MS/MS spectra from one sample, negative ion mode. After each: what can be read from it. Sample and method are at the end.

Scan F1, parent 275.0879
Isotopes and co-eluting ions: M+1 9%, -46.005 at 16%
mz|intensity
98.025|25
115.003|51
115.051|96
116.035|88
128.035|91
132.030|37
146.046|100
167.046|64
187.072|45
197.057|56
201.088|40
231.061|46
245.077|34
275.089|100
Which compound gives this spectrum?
Composition C10H15N2O7-; not identified further. Class: Carboxylic acids and derivatives. Confidence 1.00. tR 58 s. CE 30.
Assigned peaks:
98.025 C4H4NO2-
115.003 C4H3O4-
115.051 C4H7N2O2-
116.035 C4H6NO3-
128.035 C5H6NO3-
132.030 C4H6NO4-
146.046 C5H8NO4-
167.046 C7H7N2O3-
187.072 C7H11N2O4- (loss of C3H4O3)
197.057 C8H9N2O4- (loss of C2H6O3)
201.088 C8H13N2O4- (loss of C2H2O3)
231.061 C8H11N2O6- (loss of C2H4O)
245.077 C9H13N2O6- (loss of CH2O)
275.089 C10H15N2O7- precursor

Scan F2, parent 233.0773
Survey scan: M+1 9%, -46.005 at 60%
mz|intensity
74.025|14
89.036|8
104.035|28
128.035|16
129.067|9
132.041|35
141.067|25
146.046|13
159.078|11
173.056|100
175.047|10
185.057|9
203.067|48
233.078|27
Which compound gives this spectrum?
Composition C8H13N2O6-; not identified further. Class: Carboxylic acids and derivatives. Confidence 1.00. tR 43 s. CE 30.
Assigned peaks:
74.025 C2H4NO2-
89.036 C2H5N2O2-
104.035 C3H6NO3-
128.035 C5H6NO3-
129.067 C5H9N2O2-
141.067 C6H9N2O2- (loss of C2H4O4)
146.046 C5H8NO4- (loss of C3H5NO2)
159.078 C6H11N2O3- (loss of C2H2O3)
173.056 C6H9N2O4- (loss of C2H4O2)
185.057 C7H9N2O4- (loss of CH4O2)
203.067 C7H11N2O5- (loss of CH2O)
233.078 C8H13N2O6- precursor

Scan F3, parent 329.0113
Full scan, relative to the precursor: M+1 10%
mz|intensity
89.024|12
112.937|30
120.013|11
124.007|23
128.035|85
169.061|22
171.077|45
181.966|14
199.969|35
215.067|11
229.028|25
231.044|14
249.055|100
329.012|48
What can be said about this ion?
C8H13N2O8S2-; most likely C8H14N2O8S2 as [M-H]-. No structure assigned. Class: Carboxylic acids and derivatives. Confidence 0.99. tR 47 s. CE 30.
Possible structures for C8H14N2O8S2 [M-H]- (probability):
NC(CCC(=O)NC(CSS(=O)(=O)O)C(=O)O)C(=O)O (in silico): 0.22
NC(CSS(=O)(=O)O)C(=O)NC(CCC(=O)O)C(=O)O: 0.03
other: 0.75
Assigned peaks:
89.024 C3H5O3-
112.937 HO3S2-
120.013 C3H6NO2S-
124.007 C2H6NO3S-
128.035 C5H6NO3-
169.061 C7H9N2O3-
171.077 C7H11N2O3-
199.969 C3H6NO5S2-
215.067 C8H11N2O5-
229.028 C8H9N2O4S- (loss of H4O4S)
231.044 C8H11N2O4S- (loss of H2O4S)
249.055 C8H13N2O5S- (loss of SO3)
329.012 C8H13N2O8S2- precursor

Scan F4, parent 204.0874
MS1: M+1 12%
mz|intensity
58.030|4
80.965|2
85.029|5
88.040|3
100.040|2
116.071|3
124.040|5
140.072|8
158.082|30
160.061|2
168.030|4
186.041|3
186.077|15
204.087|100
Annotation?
Ion formula probably C8H14NO5-. Confidence 0.81. tR 58 s. CE 30.
Assigned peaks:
58.030 C2H4NO-
85.029 C4H5O2-
88.040 C3H6NO2-
100.040 C4H6NO2-
116.071 C5H10NO2- (loss of C3H4O3)
124.040 C6H6NO2- (loss of C2H8O3)
140.072 C7H10NO2- (loss of CH2O2 + H2O)
158.082 C7H12NO3- (loss of CH2O2)
160.061 C6H10NO4- (loss of C2H4O)
186.077 C8H12NO4- (loss of H2O)
204.087 C8H14NO5- precursor

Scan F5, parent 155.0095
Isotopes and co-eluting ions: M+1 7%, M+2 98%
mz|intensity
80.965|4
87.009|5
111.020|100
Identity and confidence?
C5H3N2O4-; most likely C5H4N2O4 as [M-H]-. No structure assigned. Confidence 0.98. tR 52 s. CE 30.
Possible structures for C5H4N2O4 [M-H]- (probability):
Orotic acid, O=C(O)c1cc(O)nc(O)n1: 0.36
2,4-dihydroxypyrimidine-5-carboxylic acid, O=C(O)c1c[nH]c(=O)[nH]c1=O: 0.05
other: 0.59
Assigned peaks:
87.009 C3H3O3- (loss of C2N2O)
111.020 C4H3N2O2- (loss of CO2)

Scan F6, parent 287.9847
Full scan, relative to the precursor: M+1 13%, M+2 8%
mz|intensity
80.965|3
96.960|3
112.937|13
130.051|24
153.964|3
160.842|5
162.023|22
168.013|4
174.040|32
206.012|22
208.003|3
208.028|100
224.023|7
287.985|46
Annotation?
Ion formula probably C6H10NO8S2-. Confidence 0.82. tR 49 s. CE 30.
Assigned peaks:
112.937 HO3S2-
130.051 C5H8NO3-
162.023 C5H8NO3S-
174.040 C6H8NO5-
206.012 C6H8NO5S- (loss of H2O3S)
208.028 C6H10NO5S- (loss of SO3)
224.023 C6H10NO6S- (loss of O2S)
287.985 C6H10NO8S2- precursor

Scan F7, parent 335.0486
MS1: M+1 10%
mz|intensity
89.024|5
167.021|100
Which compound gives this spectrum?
Composition C10H7N8O6-; not identified further. Another ion of the same compound would help confirm this. Confidence 0.97. tR 57 s. CE 30.
Assigned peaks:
167.021 C5H3N4O3-

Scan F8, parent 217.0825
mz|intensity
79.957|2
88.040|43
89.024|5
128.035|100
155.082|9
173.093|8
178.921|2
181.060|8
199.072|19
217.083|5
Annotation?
C8H14N2O5, seen as [M-H]-. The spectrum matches Gamma-Glutamylalanine, C(=O)(O)C(C)NC(=O)CCC(N)C(=O)O (MSI level 2). Class: Organic acids and derivatives > Carboxylic acids and derivatives. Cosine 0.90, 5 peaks. tR 56 s. CE 30.
Assigned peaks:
88.040 C3H6NO2-
128.035 C5H6NO3- (loss of C3H7NO2)
155.082 C7H11N2O2- (loss of CH2O3)
199.072 C8H11N2O4- (loss of H2O)
217.083 C8H13N2O5- precursor

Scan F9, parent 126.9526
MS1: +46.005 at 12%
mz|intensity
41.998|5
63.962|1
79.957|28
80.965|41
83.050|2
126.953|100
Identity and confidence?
CH3O3S2-; most likely CH4O3S2 as [M-H]-. No structure assigned. Confidence 0.99. tR 55 s. CE 30.
Possible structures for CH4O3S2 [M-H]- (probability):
sulfanylmethanesulfonic acid, O=S(=O)(O)CS: 0.38
sulfosulfanylmethane, CSS(=O)(=O)O: 0.37
other: 0.25
Assigned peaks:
80.965 HO3S- (loss of CH2S)
126.953 CH3O3S2- precursor

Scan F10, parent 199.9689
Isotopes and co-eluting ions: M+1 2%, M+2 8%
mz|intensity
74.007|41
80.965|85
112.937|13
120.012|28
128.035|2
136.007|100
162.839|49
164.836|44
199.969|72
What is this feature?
C3H7NO5S2, seen as [M-H]-; assigned to Cysteine-S-sulfate, NC(CSS(=O)(=O)O)C(=O)O. Class: Carboxylic acids and derivatives. Confidence 0.92. tR 42 s. CE 30.
Possible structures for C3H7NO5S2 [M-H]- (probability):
Cysteine-S-sulfate, NC(CSS(=O)(=O)O)C(=O)O: 0.92
other: 0.08
Assigned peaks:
74.007 C2H4NS-
80.965 HO3S-
112.937 HO3S2- (loss of C3H5NO2)
120.012 C3H6NO2S- (loss of SO3)
136.007 C3H6NO3S- (loss of O2S)
199.969 C3H6NO5S2- precursor

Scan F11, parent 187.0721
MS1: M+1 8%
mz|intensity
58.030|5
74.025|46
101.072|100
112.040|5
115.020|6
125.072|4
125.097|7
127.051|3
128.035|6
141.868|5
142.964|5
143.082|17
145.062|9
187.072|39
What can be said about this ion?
Composition C7H11N2O4-; not identified further. Class: Carboxylic acids and derivatives. Confidence 1.00. tR 59 s. CE 30.
Assigned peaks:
58.030 C2H4NO-
74.025 C2H4NO2-
101.072 C4H9N2O- (loss of C3H2O3)
112.040 C5H6NO2- (loss of C2H5NO2)
128.035 C5H6NO3- (loss of C2H5NO)
143.082 C6H11N2O2- (loss of CO2)
145.062 C5H9N2O3- (loss of C2H2O)
187.072 C7H11N2O4- precursor

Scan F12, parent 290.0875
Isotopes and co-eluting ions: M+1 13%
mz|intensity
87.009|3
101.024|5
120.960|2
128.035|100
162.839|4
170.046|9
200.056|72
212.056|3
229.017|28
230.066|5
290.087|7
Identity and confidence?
C11H16NO8-; most likely C11H17NO8 as [M-H]-. No structure assigned. Class: Carboxylic acids and derivatives. Confidence 0.93. tR 58 s. CE 30.
Possible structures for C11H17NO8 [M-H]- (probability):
O=C(O)C1CCC(=O)N1CC1(O)OCC(O)C(O)C1O: 0.10
N-Fructosyl pyroglutamate, O=C(O)C1CCC(=O)N1CC1(O)OC(CO)C(O)C1O: 0.07
O=C(CN1C(=O)CCC1C(=O)O)C(O)C(O)C(O)CO: 0.05
other: 0.78
Assigned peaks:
101.024 C4H5O3-
128.035 C5H6NO3-
170.046 C7H8NO4-
200.056 C8H10NO5- (loss of C3H6O3)
230.066 C9H12NO6- (loss of C2H4O2)
290.087 C11H16NO8- precursor

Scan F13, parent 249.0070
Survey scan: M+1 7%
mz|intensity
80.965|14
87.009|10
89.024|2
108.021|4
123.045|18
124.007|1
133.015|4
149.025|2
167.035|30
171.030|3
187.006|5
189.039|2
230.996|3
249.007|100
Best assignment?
Composition C8H9O7S-; not identified further. Confidence 1.00. tR 58 s. CE 30.
Assigned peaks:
80.965 HO3S-
87.009 C3H3O3-
89.024 C3H5O3-
108.021 C6H4O2-•
123.045 C7H7O2-
133.015 C4H5O5-
149.025 C8H5O3- (loss of H4O4S)
167.035 C8H7O4- (loss of H2O3S)
171.030 C7H7O5- (loss of CH2O2S)
187.006 C7H7O4S- (loss of CH2O3)
189.039 C7H9O6- (loss of COS)
230.996 C8H7O6S- (loss of H2O)
249.007 C8H9O7S- precursor

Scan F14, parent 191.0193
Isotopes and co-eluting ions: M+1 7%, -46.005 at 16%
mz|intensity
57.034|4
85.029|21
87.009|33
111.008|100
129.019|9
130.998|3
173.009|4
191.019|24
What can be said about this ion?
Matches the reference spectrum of Citric acid. Formula C6H8O7, ion [M-H]-, structure C(=O)(O)CC(O)(CC(=O)O)C(=O)O. Compound class: Carboxylic acids and derivatives. tR 57 s. CE 30.
Assigned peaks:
57.034 C3H5O-
85.029 C4H5O2-
87.009 C3H3O3-
111.008 C5H3O3- (loss of CH4O4)
129.019 C5H5O4- (loss of CH2O3)
130.998 C4H3O5- (loss of C2H4O2)
173.009 C6H5O6- (loss of H2O)
191.019 C6H7O7- precursor

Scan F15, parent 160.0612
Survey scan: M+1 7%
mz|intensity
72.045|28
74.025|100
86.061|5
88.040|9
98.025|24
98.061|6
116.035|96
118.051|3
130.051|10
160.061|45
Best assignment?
Level 2: C6H11NO4 | [M-H]- | CC(=O)NC(C(=O)O)C(C)O. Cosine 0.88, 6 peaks. tR 58 s. CE 30.
Assigned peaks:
72.045 C3H6NO- (loss of C3H4O3)
74.025 C2H4NO2- glycinate
98.025 C4H4NO2- (loss of C2H6O2)
116.035 C4H6NO3- (loss of C2H4O)
118.051 C4H8NO3- (loss of C2H2O)
160.061 C6H10NO4- precursor

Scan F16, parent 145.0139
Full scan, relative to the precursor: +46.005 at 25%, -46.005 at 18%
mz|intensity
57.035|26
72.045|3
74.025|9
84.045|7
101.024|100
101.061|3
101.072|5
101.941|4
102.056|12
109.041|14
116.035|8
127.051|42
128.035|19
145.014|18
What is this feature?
Composition C5H5O5-; not identified further. Confidence 1.00. tR 56 s. CE 30.
Assigned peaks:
57.035 C3H5O- (loss of C2O4)
101.024 C4H5O3- (loss of CO2)
145.014 C5H5O5- precursor

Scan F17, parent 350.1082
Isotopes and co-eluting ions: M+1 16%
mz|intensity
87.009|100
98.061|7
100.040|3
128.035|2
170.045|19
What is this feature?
C13H20NO10-; most likely C13H21NO10 as [M-H]-. No structure assigned. Class: Organooxygen compounds. Confidence 0.96. tR 59 s. CE 30.
Possible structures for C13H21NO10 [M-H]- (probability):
N-Acetyl-9-O-acetylneuraminic acid, CC(=O)NC1C(O)CC(O)(C(=O)O)OC1C(O)C(O)COC(C)=O: 0.47
7-O-Acetyl-N-acetylneuraminic acid, CC(=O)NC1C(O)CC(O)(C(=O)O)OC1C(OC(C)=O)C(O)CO: 0.10
CC(=O)NC(C(O)CC(=O)C(=O)O)C(O)C(O)C(O)COC(C)=O: 0.05
CC(=O)NC1C(O)CC(O)(C(=O)O)OC1C(O)C(CO)OC(C)=O: 0.04
CC(=O)NC1C(OC(C)=O)CC(O)(C(=O)O)OC1C(O)C(O)CO: 0.03
other: 0.31
Assigned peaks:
87.009 C3H3O3-
98.061 C5H8NO-
170.045 C7H8NO4-

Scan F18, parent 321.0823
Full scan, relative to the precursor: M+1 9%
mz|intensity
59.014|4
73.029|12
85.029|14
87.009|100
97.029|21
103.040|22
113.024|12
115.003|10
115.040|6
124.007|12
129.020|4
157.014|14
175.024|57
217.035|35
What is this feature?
Composition C12H17O10-; not identified further. Confidence 1.00. tR 52 s. CE 30.
Assigned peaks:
59.014 C2H3O2-
73.029 C3H5O2-
85.029 C4H5O2-
87.009 C3H3O3-
97.029 C5H5O2-
103.040 C4H7O3-
113.024 C5H5O3-
115.003 C4H3O4-
115.040 C5H7O3-
129.020 C5H5O4-
157.014 C6H5O5-
175.024 C6H7O6-
217.035 C8H9O7-

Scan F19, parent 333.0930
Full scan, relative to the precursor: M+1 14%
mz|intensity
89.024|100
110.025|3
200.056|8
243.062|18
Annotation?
Ion formula probably C12H17N2O9-. Confidence 0.60. tR 57 s. CE 30.
Assigned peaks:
89.024 C3H5O3-
200.056 C8H10NO5-
243.062 C9H11N2O6- (loss of C3H6O3)

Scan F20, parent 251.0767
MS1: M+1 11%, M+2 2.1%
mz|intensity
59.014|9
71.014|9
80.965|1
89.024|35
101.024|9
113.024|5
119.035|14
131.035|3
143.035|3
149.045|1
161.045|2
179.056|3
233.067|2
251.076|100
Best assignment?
C9H15O8-; most likely C9H16O8 as [M-H]-. No structure assigned. Confidence 0.92. tR 57 s. CE 30.
Assigned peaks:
59.014 C2H3O2-
71.014 C3H3O2-
89.024 C3H5O3-
101.024 C4H5O3-
113.024 C5H5O3-
119.035 C4H7O4-
131.035 C5H7O4-
143.035 C6H7O4-
161.045 C6H9O5- (loss of C3H6O3)
179.056 C6H11O6- (loss of C3H4O2)
233.067 C9H13O7- (loss of H2O)
251.076 C9H15O8- precursor

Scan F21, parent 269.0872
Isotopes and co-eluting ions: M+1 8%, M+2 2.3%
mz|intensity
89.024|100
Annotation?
Composition C9H17O9-; not identified further. Confidence 0.99. tR 51 s. CE 30.
Assigned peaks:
89.024 C3H5O3-

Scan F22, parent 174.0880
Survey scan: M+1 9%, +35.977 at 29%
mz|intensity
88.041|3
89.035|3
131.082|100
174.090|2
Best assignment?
C6H12N3O3-; most likely C6H13N3O3 as [M-H]-. No structure assigned. Class: Carboxylic acids and derivatives. Confidence 0.96. tR 44 s. CE 30.
Possible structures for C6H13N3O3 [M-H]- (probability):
Citrulline, NC(=O)NCCCC(N)C(=O)O: 0.30
other: 0.70
Assigned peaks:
131.082 C5H11N2O2- (loss of HNCO)
174.090 C6H12N3O3- precursor

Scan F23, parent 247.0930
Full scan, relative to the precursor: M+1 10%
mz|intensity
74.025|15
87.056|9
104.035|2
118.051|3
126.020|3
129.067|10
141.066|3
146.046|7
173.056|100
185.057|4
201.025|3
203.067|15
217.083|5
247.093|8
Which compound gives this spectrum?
Composition C9H15N2O6-; not identified further. Class: Carboxylic acids and derivatives. Confidence 1.00. tR 58 s. CE 30.
Assigned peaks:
74.025 C2H4NO2-
87.056 C3H7N2O-
129.067 C5H9N2O2-
146.046 C5H8NO4-
173.056 C6H9N2O4- (loss of C3H6O2)
203.067 C7H11N2O5- (loss of C2H4O)
217.083 C8H13N2O5- (loss of CH2O)
247.093 C9H15N2O6- precursor

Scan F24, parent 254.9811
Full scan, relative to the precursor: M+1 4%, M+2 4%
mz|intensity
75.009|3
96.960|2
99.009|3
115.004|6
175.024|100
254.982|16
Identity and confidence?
C6H7O9S-; most likely C6H8O9S as [M-H]-. No structure assigned. Confidence 0.98. tR 54 s. CE 30.
Possible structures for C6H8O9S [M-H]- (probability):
ascorbic acid 2-sulfate, O=C1OC(C(O)CO)C(O)=C1OS(=O)(=O)O: 0.26
Ascorbic acid 3-sulfate, O=C1OC(C(O)CO)C(OS(=O)(=O)O)=C1O: 0.08
other: 0.66
Assigned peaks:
115.004 C4H3O4-
175.024 C6H7O6- (loss of SO3)
254.982 C6H7O9S- precursor

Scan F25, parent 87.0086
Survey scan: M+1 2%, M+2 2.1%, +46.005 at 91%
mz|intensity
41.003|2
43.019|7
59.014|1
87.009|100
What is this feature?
Composition C3H3O3-; not identified further. Confidence 1.00. tR 52 s. CE 30.
Assigned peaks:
41.003 C2HO- (loss of CH2O2)
43.019 C2H3O- (loss of CO2)
59.014 C2H3O2- (loss of CO)
87.009 C3H3O3- precursor

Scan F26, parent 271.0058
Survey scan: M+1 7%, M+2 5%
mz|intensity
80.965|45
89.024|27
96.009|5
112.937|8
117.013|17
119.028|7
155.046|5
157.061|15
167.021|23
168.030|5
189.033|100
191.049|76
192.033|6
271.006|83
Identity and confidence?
C6H11N2O6S2-; most likely C6H12N2O6S2 as [M-H]-. No structure assigned. Class: Carboxylic acids and derivatives. Confidence 0.96. tR 57 s. CE 30.
Assigned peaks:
80.965 HO3S-
89.024 C3H5O3-
96.009 C4H2NO2-
112.937 HO3S2-
117.013 C3H5N2OS-
119.028 C3H7N2OS-
155.046 C6H7N2O3-
157.061 C6H9N2O3-
167.021 C5H11O2S2-
189.033 C6H9N2O3S- (loss of H2O3S)
191.049 C6H11N2O3S- (loss of SO3)
192.033 C6H10NO4S- (loss of HNO2S)
271.006 C6H11N2O6S2- precursor

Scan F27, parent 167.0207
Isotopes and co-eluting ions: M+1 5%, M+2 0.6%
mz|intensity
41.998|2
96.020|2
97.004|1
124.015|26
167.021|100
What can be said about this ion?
Composition C5H3N4O3-; not identified further. Class: Imidazopyrimidines. Confidence 1.00. tR 57 s. CE 30.
Assigned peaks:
41.998 CNO-
96.020 C3H2N3O- (loss of C2HNO2)
124.015 C4H2N3O2- (loss of HNCO)
167.021 C5H3N4O3- precursor

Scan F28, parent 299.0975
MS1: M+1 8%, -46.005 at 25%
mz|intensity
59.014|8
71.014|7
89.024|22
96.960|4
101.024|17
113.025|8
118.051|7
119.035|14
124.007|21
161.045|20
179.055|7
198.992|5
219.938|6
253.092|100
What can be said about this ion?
Composition C10H19O10-; not identified further. Confidence 1.00. tR 50 s. CE 30.
Assigned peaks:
59.014 C2H3O2-
71.014 C3H3O2-
89.024 C3H5O3-
101.024 C4H5O3-
113.025 C5H5O3-
119.035 C4H7O4-
161.045 C6H9O5-
179.055 C6H11O6-
253.092 C9H17O8- (loss of CH2O2)

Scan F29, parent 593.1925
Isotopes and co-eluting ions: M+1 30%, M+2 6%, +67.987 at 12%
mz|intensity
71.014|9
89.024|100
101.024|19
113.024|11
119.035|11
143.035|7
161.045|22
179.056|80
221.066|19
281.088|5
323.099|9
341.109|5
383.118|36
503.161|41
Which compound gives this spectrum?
Composition C21H37O19-; not identified further. Confidence 0.99. tR 47 s. CE 30.
Assigned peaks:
71.014 C3H3O2-
89.024 C3H5O3-
101.024 C4H5O3-
113.024 C5H5O3-
119.035 C4H7O4-
143.035 C6H7O4-
161.045 C6H9O5-
179.056 C6H11O6-
221.066 C8H13O7-
281.088 C10H17O9-
323.099 C12H19O10-
341.109 C12H21O11-
383.118 C14H23O12-
503.161 C18H31O16- (loss of C3H6O3)

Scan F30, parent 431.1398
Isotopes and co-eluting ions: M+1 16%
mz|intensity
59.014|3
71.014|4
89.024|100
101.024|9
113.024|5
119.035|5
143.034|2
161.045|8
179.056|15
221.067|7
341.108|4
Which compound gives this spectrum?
Ion formula probably C15H27O14-. Confidence 0.64. tR 47 s. CE 30.
Assigned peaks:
89.024 C3H5O3-
101.024 C4H5O3-
113.024 C5H5O3-
119.035 C4H7O4-
161.045 C6H9O5-
179.056 C6H11O6-
221.067 C8H13O7-
341.108 C12H21O11- (loss of C3H6O3)

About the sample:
Organism: Mus musculus
Mass spectrometer: Thermo Orbitrap Exploris 120
Study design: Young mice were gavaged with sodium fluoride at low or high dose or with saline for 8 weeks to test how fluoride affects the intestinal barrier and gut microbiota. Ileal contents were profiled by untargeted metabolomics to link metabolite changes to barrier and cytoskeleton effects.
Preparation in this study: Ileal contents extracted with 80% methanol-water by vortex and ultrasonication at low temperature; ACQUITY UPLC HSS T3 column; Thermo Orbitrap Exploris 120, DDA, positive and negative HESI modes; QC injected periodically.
Strain: C57BL/6J
Time: 8 weeks
Material: ileal contents
Extract: 80% methanol-water
Treatment: sodium fluoride (gavage)
Dose: 24 mg/kg
Dataset: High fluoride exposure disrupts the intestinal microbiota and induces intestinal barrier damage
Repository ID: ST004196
